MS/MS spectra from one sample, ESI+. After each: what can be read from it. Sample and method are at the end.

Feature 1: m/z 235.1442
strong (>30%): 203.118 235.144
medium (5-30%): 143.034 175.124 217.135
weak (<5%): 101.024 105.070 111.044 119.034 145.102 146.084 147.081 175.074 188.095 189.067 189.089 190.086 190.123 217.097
Likely formula C13H18N2O2 ([M+H]+, ion C13H19N2O2+). Observed at 219 s.
Fragment ions: 175.124 C11H15N2+ (C2H4O2 lost); 203.118 C12H15N2O+ (CH4O lost); 217.135 C13H17N2O+ (H2O lost); 235.144 C13H19N2O2+ (precursor)

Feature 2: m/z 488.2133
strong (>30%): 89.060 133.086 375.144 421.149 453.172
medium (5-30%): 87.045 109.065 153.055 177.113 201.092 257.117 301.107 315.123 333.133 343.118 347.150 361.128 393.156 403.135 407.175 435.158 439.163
Likely formula C22H30O11 ([M+NH4]+, ion C22H34NO11+). Observed at 373 s.
Fragment ions: 87.045 C4H7O2+; 89.060 C4H9O2+; 109.065 C7H9O+; 133.086 C6H13O3+; 153.055 C8H9O3+; 177.113 C8H17O4+; 201.092 C13H13O2+; 347.150 C19H23O6+; 393.156 C20H25O8+ (C2H9NO3 lost); 439.163 C21H27O10+ (CH7NO lost)

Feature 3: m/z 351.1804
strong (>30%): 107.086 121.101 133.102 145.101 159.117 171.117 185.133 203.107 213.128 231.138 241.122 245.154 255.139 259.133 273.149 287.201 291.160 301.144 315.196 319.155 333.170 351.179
No confident match or formula. Observed at 504 s.

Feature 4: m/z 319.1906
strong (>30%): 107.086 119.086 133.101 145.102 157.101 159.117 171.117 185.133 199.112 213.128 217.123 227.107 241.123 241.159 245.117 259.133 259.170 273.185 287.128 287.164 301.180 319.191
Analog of Damsin (C=C1C(=O)OC2C1CCC(C)C1CCC(=O)C12C); mass difference +70.0419, +C4H6O. 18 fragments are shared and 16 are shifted. Formula C19H26O4, [M+H]+. The scaffold is a hypothesis. Observed at 579 s.
Fragment ions: 107.086 C8H11+; 119.086 C9H11+; 133.101 C10H13+; 145.102 C11H13+; 157.101 C12H13+; 159.117 C12H15+; 171.117 C13H15+; 185.133 C14H17+; 199.112 C14H15O+; 213.128 C15H17O+; 217.123 C14H17O2+; 241.123 C16H17O2+ (C3H10O2 lost); 241.159 C17H21O+ (C2H6O3 lost); 245.117 C15H17O3+ (C4H10O lost); 259.133 C16H19O3+ (C3H8O lost); 259.170 C17H23O2+ (C2H4O2 lost); 301.180 C19H25O3+ (H2O lost); 319.191 C19H27O4+ (precursor)

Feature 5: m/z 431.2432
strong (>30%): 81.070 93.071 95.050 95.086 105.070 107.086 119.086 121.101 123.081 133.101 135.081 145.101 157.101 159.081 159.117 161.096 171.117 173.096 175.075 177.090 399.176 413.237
Likely formula C25H34O6 ([M+H]+, ion C25H35O6+). Observed at 589 s.
Fragment ions: 81.070 C6H9+; 93.071 C7H9+; 95.050 C6H7O+; 95.086 C7H11+; 105.070 C8H9+; 107.086 C8H11+; 119.086 C9H11+; 121.101 C9H13+; 123.081 C8H11O+; 133.101 C10H13+; 135.081 C9H11O+; 145.101 C11H13+; 157.101 C12H13+; 159.081 C11H11O+; 159.117 C12H15+; 161.096 C11H13O+; 171.117 C13H15+; 175.075 C11H11O2+

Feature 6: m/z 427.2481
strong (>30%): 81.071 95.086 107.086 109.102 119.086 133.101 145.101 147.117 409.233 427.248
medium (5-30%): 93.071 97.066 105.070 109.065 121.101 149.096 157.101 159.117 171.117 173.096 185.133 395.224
Composition C26H35O5+; not identified further. Observed at 637 s.
Fragment ions: 81.071 C6H9+; 93.071 C7H9+; 95.086 C7H11+; 97.066 C6H9O+; 105.070 C8H9+; 107.086 C8H11+; 109.065 C7H9O+; 109.102 C8H13+; 119.086 C9H11+; 121.101 C9H13+; 133.101 C10H13+; 145.101 C11H13+; 147.117 C11H15+; 149.096 C10H13O+; 157.101 C12H13+; 159.117 C12H15+; 171.117 C13H15+; 185.133 C14H17+; 395.224 C25H31O4+ (CH4O lost); 427.248 C26H35O5+ (precursor)

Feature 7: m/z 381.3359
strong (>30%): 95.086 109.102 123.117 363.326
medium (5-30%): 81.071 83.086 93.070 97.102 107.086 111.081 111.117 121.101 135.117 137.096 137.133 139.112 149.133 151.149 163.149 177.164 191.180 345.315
Level 3: related to FA 22:1, with +C2H2O (+42.0106 Da). 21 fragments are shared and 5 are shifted. Ion C24H45O3+, neutral C24H44O3. Treat the relationship as a lead only. Observed at 664 s.
Fragment ions: 81.071 C6H9+; 83.086 C6H11+; 93.070 C7H9+; 95.086 C7H11+; 97.102 C7H13+; 107.086 C8H11+; 109.102 C8H13+; 111.081 C7H11O+; 111.117 C8H15+; 121.101 C9H13+; 123.117 C9H15+; 135.117 C10H15+; 137.096 C9H13O+; 137.133 C10H17+; 139.112 C9H15O+; 149.133 C11H17+; 151.149 C11H19+; 163.149 C12H19+; 177.164 C13H21+; 191.180 C14H23+; 363.326 C24H43O2+ (H2O lost)

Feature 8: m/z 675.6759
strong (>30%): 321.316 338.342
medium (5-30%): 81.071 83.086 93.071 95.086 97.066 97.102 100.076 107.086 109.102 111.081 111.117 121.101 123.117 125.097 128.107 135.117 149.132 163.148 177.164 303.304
Composition C44H87N2O2+; not identified further. Observed at 746 s.
Fragment ions: 81.071 C6H9+; 83.086 C6H11+; 93.071 C7H9+; 95.086 C7H11+; 97.066 C6H9O+; 97.102 C7H13+; 100.076 C5H10NO+; 107.086 C8H11+; 109.102 C8H13+; 111.081 C7H11O+; 111.117 C8H15+; 121.101 C9H13+; 123.117 C9H15+; 125.097 C8H13O+; 128.107 C7H14NO+; 135.117 C10H15+; 149.132 C11H17+; 163.148 C12H19+; 177.164 C13H21+; 321.316 C22H41O+; 338.342 C22H44NO+

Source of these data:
Source given for the study: environmental samples
Instrument: Q Exactive
Preparation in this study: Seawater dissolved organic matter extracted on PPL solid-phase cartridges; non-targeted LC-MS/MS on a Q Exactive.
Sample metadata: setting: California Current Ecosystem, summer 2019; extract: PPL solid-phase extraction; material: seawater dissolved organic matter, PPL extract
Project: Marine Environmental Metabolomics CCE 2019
